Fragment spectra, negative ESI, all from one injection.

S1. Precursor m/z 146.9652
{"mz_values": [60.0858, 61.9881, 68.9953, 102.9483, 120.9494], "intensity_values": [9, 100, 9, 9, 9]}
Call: Not annotated. Eluted at 26.1 min. Collision energy 30.

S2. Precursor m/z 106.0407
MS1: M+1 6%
{"mz_values": [64.0190, 65.0144, 65.9984, 106.0406], "intensity_values": [23, 58, 28, 100], "label": ["C4H2N- (CH2N2 lost)", "C3HN2- (C2H3N lost)", "", "C5H4N3- precursor"]}
Call: Likely formula C5H5N3 ([M-H]-, ion C5H4N3-). Eluted at 26.4 min. Collision energy 30.

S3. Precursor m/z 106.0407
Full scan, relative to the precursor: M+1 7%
{"mz_values": [63.9309, 64.0191, 65.0143, 106.0409], "intensity_values": [14, 14, 53, 100], "label": ["", "C4H2N- (CH2N2 lost)", "C3HN2- (C2H3N lost)", "C5H4N3- precursor"]}
Call: Likely formula C5H5N3 ([M-H]-, ion C5H4N3-). Eluted at 27.4 min. Collision energy 30.
Chance of each structure for C5H5N3 [M-H]-: 5H-imidazo[1,2-b]pyrazole, c1cn2[nH]ccc2n1: 0.14; 5-methyl-1H-pyrazole-3-carbonitrile, Cc1cc(C#N)n[nH]1: 0.03; something else: 0.83

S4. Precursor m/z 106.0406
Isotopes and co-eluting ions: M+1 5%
{"mz_values": [64.0192, 65.0146, 65.9986, 95.1326, 106.0407], "intensity_values": [12, 36, 17, 13, 100], "label": ["C4H2N- (CH2N2 lost)", "C3HN2- (C2H3N lost)", "", "", "C5H4N3- precursor"]}
Call: Likely formula C5H5N3 ([M-H]-, ion C5H4N3-). Eluted at 27.5 min. Collision energy 30.

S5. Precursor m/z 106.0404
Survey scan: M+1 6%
{"mz_values": [64.0191, 65.0143, 65.0641, 106.0406], "intensity_values": [13, 46, 13, 100], "label": ["C4H2N- (CH2N2 lost)", "C3HN2- (C2H3N lost)", "", "C5H4N3- precursor"]}
Call: Likely formula C5H5N3 ([M-H]-, ion C5H4N3-). Eluted at 27.8 min. Collision energy 30.
Chance of each structure for C5H5N3 [M-H]-: 5H-imidazo[1,2-b]pyrazole, c1cn2[nH]ccc2n1: 0.14; something else: 0.86

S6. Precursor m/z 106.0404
{"mz_values": [64.0191, 65.0144, 65.9229, 91.0134, 106.0407], "intensity_values": [12, 32, 8, 9, 100], "label": ["C4H2N- (CH2N2 lost)", "C3HN2- (C2H3N lost)", "", "", "C5H4N3- precursor"]}
Call: Likely formula C5H5N3 ([M-H]-, ion C5H4N3-). Eluted at 27.8 min. Collision energy 30.
Chance of each structure for C5H5N3 [M-H]-: 5H-imidazo[1,2-b]pyrazole, c1cn2[nH]ccc2n1: 0.06; 5-isocyano-2-methyl-1H-imidazole, [C-]#[N+]c1cnc(C)[nH]1: 0.04; c1cc2[nH]ccn2n1 (in silico): 0.03; something else: 0.87

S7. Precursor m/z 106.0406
{"mz_values": [52.9832, 64.0190, 65.0143, 73.0038, 100.0576, 102.1368, 106.0404], "intensity_values": [5, 16, 33, 5, 5, 6, 100], "label": ["", "C4H2N- (CH2N2 lost)", "C3HN2- (C2H3N lost)", "", "", "", "C5H4N3- precursor"]}
Call: Likely formula C5H5N3 ([M-H]-, ion C5H4N3-). Eluted at 27.9 min. Collision energy 30.
Chance of each structure for C5H5N3 [M-H]-: 5H-imidazo[1,2-b]pyrazole, c1cn2[nH]ccc2n1: 0.12; 5-methyl-1H-pyrazole-3-carbonitrile, Cc1cc(C#N)n[nH]1: 0.03; something else: 0.85

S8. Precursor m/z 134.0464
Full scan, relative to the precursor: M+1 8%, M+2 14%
{"mz_values": [85.8669, 89.0713, 107.0359, 134.0468], "intensity_values": [6, 6, 31, 100], "label": ["", "", "C4H3N4- (HCN lost)", "C5H4N5- precursor"]}
Call: Likely formula C5H5N5 ([M-H]-, ion C5H4N5-). Eluted at 28.7 min. Collision energy 30.
Chance of each structure for C5H5N5 [M-H]-: Adenine, Nc1nc[nH]c2ncnc1-2: 0.48; 1H-Pyrazolo[3,4-d]pyrimidin-4-amine, Nc1ncnc2[nH]ncc12: 0.03; something else: 0.49

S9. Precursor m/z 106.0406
{"mz_values": [64.0192, 65.0144, 71.9060, 106.0406], "intensity_values": [17, 30, 8, 100], "label": ["C4H2N- (CH2N2 lost)", "C3HN2- (C2H3N lost)", "", "C5H4N3- precursor"]}
Call: Likely formula C5H5N3 ([M-H]-, ion C5H4N3-). Eluted at 29.4 min. Collision energy 30.
Chance of each structure for C5H5N3 [M-H]-: 5H-imidazo[1,2-b]pyrazole, c1cn2[nH]ccc2n1: 0.14; 4-ethynyl-1H-pyrazol-5-amine, C#Cc1cn[nH]c1N: 0.03; something else: 0.83

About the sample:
MS platform: Thermo Q Exactive HF hybrid Orbitrap
Run type: pooled QC
This injection: chromatography: HILIC; XBridge BEH Amide (100 x 2.1mm,2.5um); material: HEK cells
Data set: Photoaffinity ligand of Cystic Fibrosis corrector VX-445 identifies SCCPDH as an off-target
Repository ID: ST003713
